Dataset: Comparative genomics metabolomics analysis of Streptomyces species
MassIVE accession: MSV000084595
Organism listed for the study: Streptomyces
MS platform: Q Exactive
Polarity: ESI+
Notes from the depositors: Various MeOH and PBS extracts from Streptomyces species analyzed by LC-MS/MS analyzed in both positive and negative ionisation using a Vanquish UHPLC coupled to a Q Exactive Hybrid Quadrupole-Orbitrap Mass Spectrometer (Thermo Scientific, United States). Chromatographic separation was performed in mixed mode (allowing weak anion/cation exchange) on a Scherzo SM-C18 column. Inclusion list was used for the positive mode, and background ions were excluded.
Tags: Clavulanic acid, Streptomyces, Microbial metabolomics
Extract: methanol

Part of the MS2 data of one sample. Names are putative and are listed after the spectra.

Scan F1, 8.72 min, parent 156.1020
84.0450 5 C4H6NO+ (C4H8O lost)
84.0814 100 C5H10N+ (C3H4O2 lost)
85.0290 4
86.0322 3
86.0970 25 C5H12N+ (C3H2O2 lost)
98.0605 6 C5H8NO+ (C3H6O lost)
112.0761 5 C6H10NO+ (C2H4O lost)
116.1073 17
126.0915 5 C7H12NO+ (CH2O lost)
130.0653 40
130.1227 4
131.0687 17
144.0114 3
147.9975 4
Scan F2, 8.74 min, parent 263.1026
130.0652 28 C9H8N+
132.0444 8 C8H6NO+
157.0760 100 C10H9N2+
158.0600 33 C10H8NO+
175.0866 62 C10H11N2O+ (C3H4O3 lost)
199.0867 3
203.0815 22 C11H11N2O2+ (C2H4O2 lost)
217.0972 7 C12H13N2O2+ (CH2O2 lost)
221.0920 23 C11H13N2O3+ (C2H2O lost)
245.0921 9 C13H13N2O3+ (H2O lost)
263.1018 4 C13H15N2O4+ precursor
Scan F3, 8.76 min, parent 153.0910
72.9378 17
79.0548 23 C6H7+ (C3H6O2 lost)
81.0705 100 C6H9+ (C3H4O2 lost)
90.9482 14
95.0497 32 C6H7O+ (C3H6O lost)
95.0860 47 C7H11+ (C2H2O2 lost)
101.0238 17
109.0652 83 C7H9O+ (C2H4O lost)
109.1015 17 C8H13+ (CO2 lost)
113.9640 21
123.0443 26 C7H7O2+ (C2H6 lost)
127.0754 21 C7H11O2+ (C2H2 lost)
131.9744 17
137.0597 11 C8H9O2+ (CH4 lost)
Scan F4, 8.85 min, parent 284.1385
70.0659 2 C4H8N+
84.0450 3
86.0970 4
125.0711 2 C6H9N2O+
130.0653 100 C9H8N+
132.0809 7 C9H10N+
153.0659 4 C7H9N2O2+
168.0998 2
170.0601 2 C11H8NO+
171.0265 4
188.0163 4
216.0114 4
248.0375 9
266.1346 4
Scan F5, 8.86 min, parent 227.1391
70.0658 4 C4H8N+
72.0815 4
84.0450 6 C4H6NO+
86.0606 13 C4H8NO+
86.0970 100 C5H12N+
96.0449 5 C5H6NO+
113.0713 16 C5H9N2O+
114.0553 18 C5H8NO2+
123.0807 3
127.0732 22
153.1387 6 C9H17N2+ (C2H2O3 lost)
181.1336 40 C10H17N2O+ (CH2O2 lost)
185.1705 3
227.1361 26

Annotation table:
F1 (156.1020): Ion formula C8H14NO2+; adduct and structure open.
F2 (263.1026): Likely formula C13H14N2O4 ([M+H]+, ion C13H15N2O4+). Class: Indoles and derivatives. Estimated probability 0.99.
Structure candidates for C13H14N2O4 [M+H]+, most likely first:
- CC(=O)N1C(C(=O)O)CC2(O)c3ccccc3NC12 (0.40)
- 2-acetamido-3-(2-oxo-1,3-dihydroindol-3-yl)propanoic acid, CC(=O)NC(CC1C(=O)Nc2ccccc21)C(=O)O (0.16)
- something else (0.44)
F3 (153.0910): Ion formula C9H13O2+; adduct and structure open. Estimated probability 1.00.
Structure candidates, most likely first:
- Cc1ccc(C(C)CC=O)o1 as [M+H]+ (0.05)
- 4-methoxy-2-propyl-2,3-dihydropyran-6-one, CCCC1CC(OC)=CC(=O)O1 as [M+H-H2O]+ (0.04)
- 4-hydroxybut-2-enyl 2-methylbut-2-enoate, CC=C(C)C(=O)OCC=CCO as [M+H-H2O]+ (0.04)
- something else (0.87)
F4 (284.1385): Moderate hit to cyclo(L-Trp-L-Pro), O=C1NC(Cc2c[nH]c3ccccc23)C(=O)N2CCCC12; C16H17N3O2 as [M+H]+. The formula is firmer than the structure.
F5 (227.1391): Likely formula C11H18N2O3 ([M+H]+, ion C11H19N2O3+).
Structure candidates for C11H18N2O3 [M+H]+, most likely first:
- CC(C)CC1NC(=O)C2C(O)CCN2C1=O (0.03)
- CCC(C)C1NC(=O)C2C(O)CCN2C1=O (0.03)
- CC(C)CC1N=C(O)C2CCC(O)N2C1=O (0.03)
- Staphyloamide A, CCC(C)C1NC(=O)C2(O)CCCN2C1=O (0.03)
- something else (0.88)
